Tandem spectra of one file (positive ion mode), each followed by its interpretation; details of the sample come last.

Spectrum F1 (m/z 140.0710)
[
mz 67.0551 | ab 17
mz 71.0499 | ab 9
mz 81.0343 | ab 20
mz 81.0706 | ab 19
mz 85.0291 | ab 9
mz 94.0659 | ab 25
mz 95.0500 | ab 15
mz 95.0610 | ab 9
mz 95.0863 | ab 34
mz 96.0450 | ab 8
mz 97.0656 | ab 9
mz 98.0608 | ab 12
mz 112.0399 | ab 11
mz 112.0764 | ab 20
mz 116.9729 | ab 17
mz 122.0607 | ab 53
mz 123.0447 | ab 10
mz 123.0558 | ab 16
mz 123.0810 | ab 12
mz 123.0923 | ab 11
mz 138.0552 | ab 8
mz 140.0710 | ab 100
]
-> Composition C7H10NO2+; not identified further. (p = 0.99). Retention time: 272 s.
Assigned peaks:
- 67.0551 C5H7+ loss of C2H3NO2
- 71.0499 C4H7O+ loss of C3H3NO
- 81.0343 C5H5O+ loss of C2H5NO
- 81.0706 C6H9+ loss of CHNO2
- 85.0291 C4H5O2+ loss of C3H5N
- 94.0659 C6H8N+ loss of CH2O2
- 95.0500 C6H7O+ loss of CH3NO
- 96.0450 C5H6NO+ loss of C2H4O
- 97.0656 C6H9O+ loss of HNCO
- 98.0608 C5H8NO+ loss of C2H2O
- 112.0399 C5H6NO2+ loss of C2H4
- 112.0764 C6H10NO+ loss of CO
- 122.0607 C7H8NO+ loss of H2O
- 123.0447 C7H7O2+ loss of NH3
- 140.0710 precursor

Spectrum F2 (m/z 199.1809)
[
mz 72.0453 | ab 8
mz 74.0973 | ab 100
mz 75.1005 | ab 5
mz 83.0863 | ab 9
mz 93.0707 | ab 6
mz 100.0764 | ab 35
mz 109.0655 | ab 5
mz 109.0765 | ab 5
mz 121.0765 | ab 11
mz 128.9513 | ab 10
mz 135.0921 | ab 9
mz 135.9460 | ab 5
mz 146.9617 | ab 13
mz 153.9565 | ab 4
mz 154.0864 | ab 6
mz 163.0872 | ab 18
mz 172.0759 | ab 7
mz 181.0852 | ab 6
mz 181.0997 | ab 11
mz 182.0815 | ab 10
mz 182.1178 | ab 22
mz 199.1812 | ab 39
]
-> Ion C11H23N2O+, likely [M+H]+ of C11H22N2O; structure open. (p = 0.94). Retention time: 308 s.
Assigned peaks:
- 72.0453 C3H6NO+ loss of C8H17N
- 74.0973 C4H12N+ loss of C7H11NO
- 83.0863 C6H11+ loss of C5H12N2O
- 93.0707 C7H9+ loss of C4H14N2O
- 100.0764 C5H10NO+ loss of C6H13N
- 109.0655 C7H9O+ loss of C4H14N2
- 109.0765 C6H9N2+ loss of C5H14O
- 199.1812 precursor
Structure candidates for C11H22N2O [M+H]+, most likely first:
- 3-cyclohexyl-1,1-diethylurea, CCN(CC)C(=O)NC1CCCCC1: 16%
- 3-(cyclopentylmethyl)-1,1-diethylurea, CCN(CC)C(=O)NCC1CCCC1: 5%
- not listed: 79%

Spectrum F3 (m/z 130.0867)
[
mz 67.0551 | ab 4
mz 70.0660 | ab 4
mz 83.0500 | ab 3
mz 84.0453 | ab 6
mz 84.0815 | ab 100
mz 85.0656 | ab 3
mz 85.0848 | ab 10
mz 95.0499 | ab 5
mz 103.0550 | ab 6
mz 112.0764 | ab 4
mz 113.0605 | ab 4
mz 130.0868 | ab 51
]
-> Ion C6H12NO2+, likely [M+H]+ of C6H11NO2; structure open. (p = 0.91). Retention time: 299 s.
Assigned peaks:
- 67.0551 C5H7+ loss of CH5NO2
- 70.0660 C4H8N+ loss of C2H4O2
- 84.0453 C4H6NO+ loss of C2H6O
- 84.0815 C5H10N+ loss of CH2O2
- 95.0499 C6H7O+ loss of H2O + NH3
- 130.0868 precursor

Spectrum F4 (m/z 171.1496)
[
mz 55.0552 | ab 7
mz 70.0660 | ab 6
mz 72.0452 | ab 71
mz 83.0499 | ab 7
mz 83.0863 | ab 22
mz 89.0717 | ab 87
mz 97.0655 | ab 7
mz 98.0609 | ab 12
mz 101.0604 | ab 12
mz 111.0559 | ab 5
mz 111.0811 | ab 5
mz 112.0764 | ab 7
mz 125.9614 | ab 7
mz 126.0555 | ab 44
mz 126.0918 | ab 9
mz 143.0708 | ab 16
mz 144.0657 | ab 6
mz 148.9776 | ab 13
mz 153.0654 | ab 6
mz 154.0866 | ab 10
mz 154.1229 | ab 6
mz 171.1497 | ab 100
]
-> Ion C9H19N2O+, likely [M+H]+ of C9H18N2O; structure open. (p = 0.92). Retention time: 314 s.
Assigned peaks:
- 55.0552 C4H7+ loss of C5H12N2O
- 70.0660 C4H8N+ loss of C5H11NO
- 72.0452 C3H6NO+ loss of C6H13N
- 83.0499 C5H7O+ loss of C4H12N2
- 83.0863 C6H11+ loss of C3H8N2O
- 89.0717 C3H9N2O+ loss of C6H10
- 97.0655 C6H9O+ loss of C3H10N2
- 98.0609 C5H8NO+ loss of C4H11N
- 111.0811 C7H11O+ loss of C2H8N2
- 112.0764 C6H10NO+ loss of C3H9N
- 126.0918 C7H12NO+ loss of C2H7N
- 154.1229 C9H16NO+ loss of NH3
- 171.1497 precursor
Structure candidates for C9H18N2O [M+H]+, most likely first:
- 3-Cyclohexyl-1,1-dimethylurea, CN(C)C(=O)NC1CCCCC1: 19%
- not listed: 81%

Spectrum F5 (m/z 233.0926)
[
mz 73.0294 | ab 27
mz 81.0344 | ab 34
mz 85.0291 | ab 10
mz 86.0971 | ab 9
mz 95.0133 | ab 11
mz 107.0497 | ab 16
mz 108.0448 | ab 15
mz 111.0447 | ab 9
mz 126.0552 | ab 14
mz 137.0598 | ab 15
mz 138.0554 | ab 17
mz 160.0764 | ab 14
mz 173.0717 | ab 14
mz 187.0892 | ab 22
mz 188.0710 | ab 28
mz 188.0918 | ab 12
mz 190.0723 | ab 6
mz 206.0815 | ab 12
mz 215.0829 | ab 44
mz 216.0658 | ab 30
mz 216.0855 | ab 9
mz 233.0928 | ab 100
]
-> Composition C12H13N2O3+; not identified further. (p = 0.98). Retention time: 311 s.
Assigned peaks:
- 73.0294 C3H5O2+ loss of C9H8N2O
- 81.0344 C5H5O+ loss of C7H8N2O2
- 85.0291 C4H5O2+ loss of C8H8N2O
- 95.0133 C5H3O2+ loss of C7H10N2O
- 107.0497 C7H7O+ loss of C5H6N2O2
- 108.0448 C6H6NO+ loss of C6H7NO2
- 111.0447 C6H7O2+ loss of C6H6N2O
- 126.0552 C6H8NO2+ loss of C6H5NO
- 137.0598 C8H9O2+ loss of C4H4N2O
- 138.0554 C7H8NO2+ loss of C5H5NO
- 160.0764 C10H10NO+ loss of C2H3NO2
- 173.0717 C10H9N2O+ loss of C2H4O2
- 188.0710 C11H10NO2+ loss of CH3NO
- 206.0815 C11H12NO3+ loss of HCN
- 215.0829 C12H11N2O2+ loss of H2O
- 216.0658 C12H10NO3+ loss of NH3
- 233.0928 precursor

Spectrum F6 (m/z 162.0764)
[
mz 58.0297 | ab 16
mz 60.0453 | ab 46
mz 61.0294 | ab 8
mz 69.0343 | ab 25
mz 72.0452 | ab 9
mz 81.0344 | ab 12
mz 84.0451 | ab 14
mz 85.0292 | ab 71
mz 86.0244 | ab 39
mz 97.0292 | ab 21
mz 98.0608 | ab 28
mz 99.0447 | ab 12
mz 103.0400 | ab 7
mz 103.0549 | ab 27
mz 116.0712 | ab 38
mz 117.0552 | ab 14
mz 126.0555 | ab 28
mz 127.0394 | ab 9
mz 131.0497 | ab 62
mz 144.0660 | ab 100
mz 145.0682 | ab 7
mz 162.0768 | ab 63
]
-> Composition C6H12NO4+; not identified further. (p = 1.00). Retention time: 285 s.
Assigned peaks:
- 58.0297 C2H4NO+ loss of C4H8O3
- 60.0453 C2H6NO+ loss of C4H6O3
- 61.0294 C2H5O2+ loss of C4H7NO2
- 69.0343 C4H5O+ loss of C2H7NO3
- 72.0452 C3H6NO+ loss of C3H6O3
- 81.0344 C5H5O+ loss of CH7NO3
- 84.0451 C4H6NO+ loss of C2H6O3
- 85.0292 C4H5O2+ loss of C2H7NO2
- 86.0244 C3H4NO2+ loss of C3H8O2
- 97.0292 C5H5O2+ loss of CH7NO2
- 98.0608 C5H8NO+ loss of CH2O2 + H2O
- 99.0447 C5H7O2+ loss of CH5NO2
- 103.0400 C4H7O3+ loss of C2H5NO
- 116.0712 C5H10NO2+ loss of CH2O2
- 117.0552 C5H9O3+ loss of CH3NO
- 126.0555 C6H8NO2+ loss of 2 H2O
- 127.0394 C6H7O3+ loss of H2O + NH3
- 144.0660 C6H10NO3+ loss of H2O
- 162.0768 precursor
Structure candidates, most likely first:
- 2-amino-3,4,5,6-tetrahydroxyhexanal, NC(C=O)C(O)C(O)C(O)CO as [M+H-H2O]+: 11%
- Glucosamine, NC1C(O)OC(CO)C(O)C1O as [M+H-H2O]+: 5%
- 3-amino-2,3-dideoxy-scyllo-inosose, NC1CC(=O)C(O)C(O)C1O as [M+H]+: 3%
- not listed: 81%

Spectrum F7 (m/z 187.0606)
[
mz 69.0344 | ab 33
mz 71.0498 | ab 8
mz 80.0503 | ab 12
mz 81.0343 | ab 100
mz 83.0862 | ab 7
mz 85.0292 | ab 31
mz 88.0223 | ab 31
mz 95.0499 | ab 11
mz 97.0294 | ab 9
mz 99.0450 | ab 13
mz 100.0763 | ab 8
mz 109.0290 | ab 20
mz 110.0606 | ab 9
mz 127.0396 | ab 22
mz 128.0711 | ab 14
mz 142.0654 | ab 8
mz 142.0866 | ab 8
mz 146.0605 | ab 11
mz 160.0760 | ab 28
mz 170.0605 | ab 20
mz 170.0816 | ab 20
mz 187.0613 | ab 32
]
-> Composition C8H11O5+; not identified further. (p = 0.94). Retention time: 295 s.
Assigned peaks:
- 69.0344 C4H5O+ loss of C4H6O4
- 71.0498 C4H7O+ loss of C4H4O4
- 81.0343 C5H5O+ loss of C3H6O4
- 85.0292 C4H5O2+ loss of C4H6O3
- 95.0499 C6H7O+ loss of C2H4O4
- 97.0294 C5H5O2+ loss of C3H6O3
- 99.0450 C5H7O2+ loss of C3H4O3
- 109.0290 C6H5O2+ loss of C2H6O3
- 127.0396 C6H7O3+ loss of C2H4O2
- 187.0613 precursor
Structure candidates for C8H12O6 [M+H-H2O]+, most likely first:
- CC(=O)OC1C(O)C2COC(O2)C1O: 13%
- CC(=O)OC1C2OCC(O2)C(O)C1O: 12%
- not listed: 75%

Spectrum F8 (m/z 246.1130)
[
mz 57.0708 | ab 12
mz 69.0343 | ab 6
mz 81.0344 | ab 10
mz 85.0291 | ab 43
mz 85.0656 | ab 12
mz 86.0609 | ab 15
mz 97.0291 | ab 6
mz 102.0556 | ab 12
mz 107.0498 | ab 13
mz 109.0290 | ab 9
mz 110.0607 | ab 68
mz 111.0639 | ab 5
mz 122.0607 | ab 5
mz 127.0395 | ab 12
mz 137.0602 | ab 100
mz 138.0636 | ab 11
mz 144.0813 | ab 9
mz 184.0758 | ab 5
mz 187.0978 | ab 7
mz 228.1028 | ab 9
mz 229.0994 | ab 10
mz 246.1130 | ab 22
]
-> Composition C14H16NO3+; not identified further. Likely class: Phenols. (p = 1.00). Retention time: 305 s.
Assigned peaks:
- 57.0708 C4H9+ loss of C10H7NO3
- 69.0343 C4H5O+ loss of C10H11NO2
- 81.0344 C5H5O+ loss of C9H11NO2
- 85.0291 C4H5O2+ loss of C10H11NO
- 85.0656 C5H9O+ loss of C9H7NO2
- 86.0609 C4H8NO+ loss of C10H8O2
- 97.0291 C5H5O2+ loss of C9H11NO
- 102.0556 C4H8NO2+ loss of C10H8O
- 107.0498 C7H7O+ loss of C7H9NO2
- 109.0290 C6H5O2+ loss of C8H11NO
- 110.0607 C6H8NO+ loss of C8H8O2
- 122.0607 C7H8NO+ loss of C7H8O2
- 127.0395 C6H7O3+ loss of C8H9N
- 137.0602 C8H9O2+ loss of C6H7NO
- 144.0813 C10H10N+ loss of C4H6O3
- 184.0758 C12H10NO+ loss of C2H6O2
- 228.1028 C14H14NO2+ loss of H2O
- 246.1130 precursor

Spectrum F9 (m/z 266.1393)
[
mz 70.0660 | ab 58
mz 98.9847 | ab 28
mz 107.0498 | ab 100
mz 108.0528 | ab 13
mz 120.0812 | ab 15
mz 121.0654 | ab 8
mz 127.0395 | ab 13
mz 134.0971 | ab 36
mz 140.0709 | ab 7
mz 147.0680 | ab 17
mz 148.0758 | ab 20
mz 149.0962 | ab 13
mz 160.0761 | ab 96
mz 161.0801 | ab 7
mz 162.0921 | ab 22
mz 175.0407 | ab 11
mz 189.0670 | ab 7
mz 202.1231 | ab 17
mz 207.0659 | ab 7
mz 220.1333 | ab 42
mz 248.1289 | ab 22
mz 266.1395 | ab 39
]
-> Composition C14H20NO4+; not identified further. (p = 1.00). Retention time: 300 s.
Assigned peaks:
- 70.0660 C4H8N+ loss of C10H12O4
- 107.0498 C7H7O+ loss of C7H13NO3
- 120.0812 C8H10N+ loss of C6H10O4
- 121.0654 C8H9O+ loss of C6H11NO3
- 127.0395 C6H7O3+ loss of C8H13NO
- 134.0971 C9H12N+ loss of C5H8O4
- 140.0709 C7H10NO2+ loss of C7H10O2
- 147.0680 C9H9NO+•
- 148.0758 C9H10NO+ loss of C5H10O3
- 149.0962 C10H13O+ loss of C4H7NO3
- 160.0761 C10H10NO+ loss of C4H10O3
- 162.0921 C10H12NO+ loss of C4H8O3
- 202.1231 C13H16NO+ loss of CH2O2 + H2O
- 207.0659 C11H11O4+ loss of C3H9N
- 248.1289 C14H18NO3+ loss of H2O
- 266.1395 precursor

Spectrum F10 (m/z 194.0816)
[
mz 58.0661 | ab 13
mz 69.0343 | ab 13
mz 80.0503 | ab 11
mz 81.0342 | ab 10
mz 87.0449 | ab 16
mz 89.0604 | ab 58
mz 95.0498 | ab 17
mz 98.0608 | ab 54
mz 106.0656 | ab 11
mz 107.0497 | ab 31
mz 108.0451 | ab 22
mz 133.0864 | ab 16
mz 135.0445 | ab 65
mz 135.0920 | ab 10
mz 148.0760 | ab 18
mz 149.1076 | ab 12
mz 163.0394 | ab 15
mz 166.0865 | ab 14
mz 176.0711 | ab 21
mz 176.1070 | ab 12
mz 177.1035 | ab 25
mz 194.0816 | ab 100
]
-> Composition C10H12NO3+; not identified further. (p = 1.00). Retention time: 314 s.
Assigned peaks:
- 58.0661 C3H8N+ loss of C7H4O3
- 69.0343 C4H5O+ loss of C6H7NO2
- 80.0503 C5H6N+ loss of C5H6O3
- 81.0342 C5H5O+ loss of C5H7NO2
- 87.0449 C4H7O2+ loss of C6H5NO
- 89.0604 C4H9O2+ loss of C6H3NO
- 95.0498 C6H7O+ loss of C4H5NO2
- 98.0608 C5H8NO+ loss of C5H4O2
- 106.0656 C7H8N+ loss of C3H4O3
- 107.0497 C7H7O+ loss of C3H5NO2
- 108.0451 C6H6NO+ loss of C4H6O2
- 135.0445 C8H7O2+ loss of C2H5NO
- 148.0760 C9H10NO+ loss of CH2O2
- 163.0394 C9H7O3+ loss of CH5N
- 166.0865 C9H12NO2+ loss of CO
- 176.0711 C10H10NO2+ loss of H2O
- 194.0816 precursor

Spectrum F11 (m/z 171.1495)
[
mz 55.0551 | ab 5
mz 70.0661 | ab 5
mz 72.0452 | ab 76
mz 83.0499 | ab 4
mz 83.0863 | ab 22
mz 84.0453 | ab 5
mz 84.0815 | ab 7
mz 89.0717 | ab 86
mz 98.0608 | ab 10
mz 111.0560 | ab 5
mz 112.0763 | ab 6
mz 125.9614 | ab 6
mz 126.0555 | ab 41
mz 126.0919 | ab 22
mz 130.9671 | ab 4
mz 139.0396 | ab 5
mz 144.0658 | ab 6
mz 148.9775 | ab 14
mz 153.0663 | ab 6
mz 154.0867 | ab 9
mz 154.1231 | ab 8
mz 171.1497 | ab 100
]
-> Ion C9H19N2O+, likely [M+H]+ of C9H18N2O; structure open. (p = 0.93). Retention time: 268 s.
Assigned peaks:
- 55.0551 C4H7+ loss of C5H12N2O
- 70.0661 C4H8N+ loss of C5H11NO
- 72.0452 C3H6NO+ loss of C6H13N
- 83.0499 C5H7O+ loss of C4H12N2
- 83.0863 C6H11+ loss of C3H8N2O
- 84.0453 C4H6NO+ loss of C5H13N
- 84.0815 C5H10N+ loss of C4H9NO
- 89.0717 C3H9N2O+ loss of C6H10
- 98.0608 C5H8NO+ loss of C4H11N
- 112.0763 C6H10NO+ loss of C3H9N
- 126.0919 C7H12NO+ loss of C2H7N
- 154.1231 C9H16NO+ loss of NH3
- 171.1497 precursor
Structure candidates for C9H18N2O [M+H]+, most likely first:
- 3-Cyclohexyl-1,1-dimethylurea, CN(C)C(=O)NC1CCCCC1: 20%
- not listed: 80%

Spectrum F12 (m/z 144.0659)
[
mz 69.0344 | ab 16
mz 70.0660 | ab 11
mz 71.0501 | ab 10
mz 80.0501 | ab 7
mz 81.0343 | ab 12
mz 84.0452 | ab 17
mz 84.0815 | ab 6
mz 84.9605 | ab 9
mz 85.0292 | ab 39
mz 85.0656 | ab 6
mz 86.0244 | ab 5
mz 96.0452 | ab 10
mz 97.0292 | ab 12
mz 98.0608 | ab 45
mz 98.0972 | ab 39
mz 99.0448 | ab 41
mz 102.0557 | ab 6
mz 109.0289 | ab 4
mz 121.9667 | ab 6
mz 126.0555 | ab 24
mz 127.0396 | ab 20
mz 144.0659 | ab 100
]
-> Composition C6H10NO3+; not identified further. (p = 0.99). Retention time: 308 s.
Assigned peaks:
- 69.0344 C4H5O+ loss of C2H5NO2
- 70.0660 C4H8N+ loss of C2H2O3
- 71.0501 C4H7O+ loss of C2H3NO2
- 80.0501 C5H6N+ loss of CH2O2 + H2O
- 81.0343 C5H5O+ loss of CH5NO2
- 84.0452 C4H6NO+ loss of C2H4O2
- 85.0292 C4H5O2+ loss of C2H5NO
- 85.0656 C5H9O+ loss of CHNO2
- 86.0244 C3H4NO2+ loss of C3H6O
- 96.0452 C5H6NO+ loss of CH4O2
- 97.0292 C5H5O2+ loss of CH5NO
- 98.0608 C5H8NO+ loss of CH2O2
- 99.0448 C5H7O2+ loss of CH3NO
- 102.0557 C4H8NO2+ loss of C2H2O
- 109.0289 C6H5O2+ loss of H2O + NH3
- 126.0555 C6H8NO2+ loss of H2O
- 127.0396 C6H7O3+ loss of NH3
- 144.0659 precursor

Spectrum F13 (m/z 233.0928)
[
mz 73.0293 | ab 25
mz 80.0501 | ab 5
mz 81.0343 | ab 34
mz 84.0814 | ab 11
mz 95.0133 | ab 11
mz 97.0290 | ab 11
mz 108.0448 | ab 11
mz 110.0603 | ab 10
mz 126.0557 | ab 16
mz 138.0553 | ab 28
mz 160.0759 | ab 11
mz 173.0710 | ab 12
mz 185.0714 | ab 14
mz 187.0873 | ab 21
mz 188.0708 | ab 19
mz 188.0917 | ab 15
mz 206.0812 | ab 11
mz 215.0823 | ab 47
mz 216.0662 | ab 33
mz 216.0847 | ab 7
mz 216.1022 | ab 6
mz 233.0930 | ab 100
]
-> Composition C12H13N2O3+; not identified further. (p = 0.98). Retention time: 265 s.
Assigned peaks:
- 73.0293 C3H5O2+ loss of C9H8N2O
- 80.0501 C5H6N+ loss of C7H7NO3
- 81.0343 C5H5O+ loss of C7H8N2O2
- 95.0133 C5H3O2+ loss of C7H10N2O
- 97.0290 C5H5O2+ loss of C7H8N2O
- 108.0448 C6H6NO+ loss of C6H7NO2
- 110.0603 C6H8NO+ loss of C6H5NO2
- 126.0557 C6H8NO2+ loss of C6H5NO
- 138.0553 C7H8NO2+ loss of C5H5NO
- 160.0759 C10H10NO+ loss of C2H3NO2
- 173.0710 C10H9N2O+ loss of C2H4O2
- 185.0714 C11H9N2O+ loss of CH4O2
- 187.0873 C11H11N2O+ loss of CH2O2
- 188.0708 C11H10NO2+ loss of CH3NO
- 215.0823 C12H11N2O2+ loss of H2O
- 216.0662 C12H10NO3+ loss of NH3
- 233.0930 precursor

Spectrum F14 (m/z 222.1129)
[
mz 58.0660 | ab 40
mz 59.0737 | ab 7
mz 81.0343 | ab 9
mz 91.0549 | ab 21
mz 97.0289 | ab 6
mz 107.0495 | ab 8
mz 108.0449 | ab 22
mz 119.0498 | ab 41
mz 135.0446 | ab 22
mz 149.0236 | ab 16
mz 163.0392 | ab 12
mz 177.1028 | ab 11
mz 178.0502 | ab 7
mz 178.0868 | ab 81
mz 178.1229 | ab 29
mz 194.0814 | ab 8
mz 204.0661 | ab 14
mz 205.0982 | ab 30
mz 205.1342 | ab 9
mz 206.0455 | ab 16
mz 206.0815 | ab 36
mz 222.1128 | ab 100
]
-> Composition C12H16NO3+; not identified further. (p = 0.98). Retention time: 276 s.
Assigned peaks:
- 58.0660 C3H8N+ loss of C9H8O3
- 81.0343 C5H5O+ loss of C7H11NO2
- 91.0549 C7H7+ loss of C5H9NO3
- 97.0289 C5H5O2+ loss of C7H11NO
- 107.0495 C7H7O+ loss of C5H9NO2
- 108.0449 C6H6NO+ loss of C6H10O2
- 119.0498 C8H7O+ loss of C4H9NO2
- 135.0446 C8H7O2+ loss of C4H9NO
- 149.0236 C8H5O3+ loss of C4H11N
- 163.0392 C9H7O3+ loss of C3H9N
- 178.0502 C9H8NO3+ loss of C3H8
- 178.0868 C10H12NO2+ loss of C2H4O
- 178.1229 C11H16NO+ loss of CO2
- 194.0814 C10H12NO3+ loss of C2H4
- 206.0815 C11H12NO3+ loss of CH4
- 222.1128 precursor

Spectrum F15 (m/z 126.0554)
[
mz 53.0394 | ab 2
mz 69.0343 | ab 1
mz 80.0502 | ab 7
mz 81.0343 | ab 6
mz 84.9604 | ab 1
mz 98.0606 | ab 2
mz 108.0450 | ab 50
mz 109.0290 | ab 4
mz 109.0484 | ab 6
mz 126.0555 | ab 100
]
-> Composition C6H8NO2+; not identified further. Likely class: Phenols. (p = 1.00). Retention time: 319 s.
Assigned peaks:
- 80.0502 C5H6N+ loss of CH2O2
- 81.0343 C5H5O+ loss of CH3NO
- 108.0450 C6H6NO+ loss of H2O
- 109.0290 C6H5O2+ loss of NH3
- 126.0555 precursor

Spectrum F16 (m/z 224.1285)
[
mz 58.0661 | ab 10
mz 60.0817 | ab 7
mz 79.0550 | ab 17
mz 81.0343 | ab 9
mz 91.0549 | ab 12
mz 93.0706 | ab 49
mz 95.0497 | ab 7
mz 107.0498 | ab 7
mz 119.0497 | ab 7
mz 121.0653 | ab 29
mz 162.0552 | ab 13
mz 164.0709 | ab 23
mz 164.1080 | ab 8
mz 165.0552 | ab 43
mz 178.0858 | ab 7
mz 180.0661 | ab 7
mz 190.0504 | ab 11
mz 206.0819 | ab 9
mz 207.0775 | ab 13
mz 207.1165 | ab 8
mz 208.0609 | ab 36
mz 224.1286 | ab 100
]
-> Composition C12H18NO3+; not identified further. (p = 0.96). Retention time: 314 s.
Assigned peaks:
- 58.0661 C3H8N+ loss of C9H10O3
- 60.0817 C3H10N+ loss of C9H8O3
- 79.0550 C6H7+ loss of C6H11NO3
- 81.0343 C5H5O+ loss of C7H13NO2
- 91.0549 C7H7+ loss of C5H11NO3
- 93.0706 C7H9+ loss of C5H9NO3
- 95.0497 C6H7O+ loss of C6H11NO2
- 107.0498 C7H7O+ loss of C5H11NO2
- 119.0497 C8H7O+ loss of C4H11NO2
- 121.0653 C8H9O+ loss of C4H9NO2
- 162.0552 C9H8NO2+ loss of C3H10O
- 164.0709 C9H10NO2+ loss of C3H8O
- 164.1080 C10H14NO+ loss of C2H4O2
- 165.0552 C9H9O3+ loss of C3H9N
- 180.0661 C9H10NO3+ loss of C3H8
- 224.1286 precursor

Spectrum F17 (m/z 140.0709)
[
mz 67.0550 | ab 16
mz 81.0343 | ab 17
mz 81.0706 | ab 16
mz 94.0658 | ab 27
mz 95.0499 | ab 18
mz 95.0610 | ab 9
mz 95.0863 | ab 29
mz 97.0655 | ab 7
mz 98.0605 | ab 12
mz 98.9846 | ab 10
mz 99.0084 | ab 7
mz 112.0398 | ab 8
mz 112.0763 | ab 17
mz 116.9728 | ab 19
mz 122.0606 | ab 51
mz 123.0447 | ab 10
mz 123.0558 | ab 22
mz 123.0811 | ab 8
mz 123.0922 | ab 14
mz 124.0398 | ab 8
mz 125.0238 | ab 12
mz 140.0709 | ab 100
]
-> Composition C7H10NO2+; not identified further. (p = 0.99). Retention time: 318 s.
Assigned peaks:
- 67.0550 C5H7+ loss of C2H3NO2
- 81.0343 C5H5O+ loss of C2H5NO
- 81.0706 C6H9+ loss of CHNO2
- 94.0658 C6H8N+ loss of CH2O2
- 95.0499 C6H7O+ loss of CH3NO
- 97.0655 C6H9O+ loss of HNCO
- 98.0605 C5H8NO+ loss of C2H2O
- 112.0398 C5H6NO2+ loss of C2H4
- 112.0763 C6H10NO+ loss of CO
- 122.0606 C7H8NO+ loss of H2O
- 123.0447 C7H7O2+ loss of NH3
- 124.0398 C6H6NO2+ loss of CH4
- 140.0709 precursor

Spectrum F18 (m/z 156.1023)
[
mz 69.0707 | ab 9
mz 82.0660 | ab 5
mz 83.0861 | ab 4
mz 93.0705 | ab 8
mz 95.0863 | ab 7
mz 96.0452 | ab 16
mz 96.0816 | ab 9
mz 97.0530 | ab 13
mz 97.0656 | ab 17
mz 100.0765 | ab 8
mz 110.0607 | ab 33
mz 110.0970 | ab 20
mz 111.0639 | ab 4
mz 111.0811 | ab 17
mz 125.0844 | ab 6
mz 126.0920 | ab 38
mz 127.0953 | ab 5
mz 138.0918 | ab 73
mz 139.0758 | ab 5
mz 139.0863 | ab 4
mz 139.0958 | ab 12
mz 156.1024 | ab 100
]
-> Composition C8H14NO2+; not identified further. (p = 1.00). Retention time: 286 s.
Assigned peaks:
- 69.0707 C5H9+ loss of C3H5NO2
- 82.0660 C5H8N+ loss of C3H6O2
- 83.0861 C6H11+ loss of C2H3NO2
- 93.0705 C7H9+ loss of CH5NO2
- 95.0863 C7H11+ loss of CH3NO2
- 96.0452 C5H6NO+ loss of C3H8O
- 96.0816 C6H10N+ loss of C2H4O2
- 97.0656 C6H9O+ loss of C2H5NO
- 100.0765 C5H10NO+ loss of C3H4O
- 110.0607 C6H8NO+ loss of C2H6O
- 110.0970 C7H12N+ loss of CH2O2
- 111.0811 C7H11O+ loss of CH3NO
- 126.0920 C7H12NO+ loss of CH2O
- 138.0918 C8H12NO+ loss of H2O
- 139.0758 C8H11O2+ loss of NH3
- 156.1024 precursor

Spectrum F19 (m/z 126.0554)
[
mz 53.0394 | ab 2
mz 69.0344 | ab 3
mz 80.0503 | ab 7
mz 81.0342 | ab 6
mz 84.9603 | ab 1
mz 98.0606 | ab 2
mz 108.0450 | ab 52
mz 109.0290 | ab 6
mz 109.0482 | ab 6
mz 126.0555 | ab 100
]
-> Composition C6H8NO2+; not identified further. (p = 1.00). Retention time: 273 s.
Assigned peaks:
- 69.0344 C4H5O+ loss of C2H3NO
- 80.0503 C5H6N+ loss of CH2O2
- 81.0342 C5H5O+ loss of CH3NO
- 108.0450 C6H6NO+ loss of H2O
- 109.0290 C6H5O2+ loss of NH3
- 126.0555 precursor

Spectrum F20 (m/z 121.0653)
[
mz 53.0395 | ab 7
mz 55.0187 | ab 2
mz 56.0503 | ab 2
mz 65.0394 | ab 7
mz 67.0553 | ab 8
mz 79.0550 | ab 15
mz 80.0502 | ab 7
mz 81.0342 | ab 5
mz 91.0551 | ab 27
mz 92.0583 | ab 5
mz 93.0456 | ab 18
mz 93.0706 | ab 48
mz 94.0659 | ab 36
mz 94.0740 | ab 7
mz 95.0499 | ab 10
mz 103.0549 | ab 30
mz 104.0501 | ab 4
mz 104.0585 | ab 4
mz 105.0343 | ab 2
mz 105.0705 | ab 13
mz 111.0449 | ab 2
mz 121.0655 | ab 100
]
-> Composition C8H9O+; not identified further. (p = 1.00). Retention time: 284 s.
Assigned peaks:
- 53.0395 C4H5+ loss of C4H4O
- 65.0394 C5H5+ loss of C3H4O
- 67.0553 C5H7+ loss of C3H2O
- 79.0550 C6H7+ loss of C2H2O
- 81.0342 C5H5O+ loss of C3H4
- 91.0551 C7H7+ loss of CH2O
- 93.0706 C7H9+ loss of CO
- 95.0499 C6H7O+ loss of C2H2
- 103.0549 C8H7+ loss of H2O
- 105.0343 C7H5O+ loss of CH4
- 121.0655 precursor

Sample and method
Sample origin: Cyrtopodium glutiniferum
Acquired on: Q Exactive Plus
Preparation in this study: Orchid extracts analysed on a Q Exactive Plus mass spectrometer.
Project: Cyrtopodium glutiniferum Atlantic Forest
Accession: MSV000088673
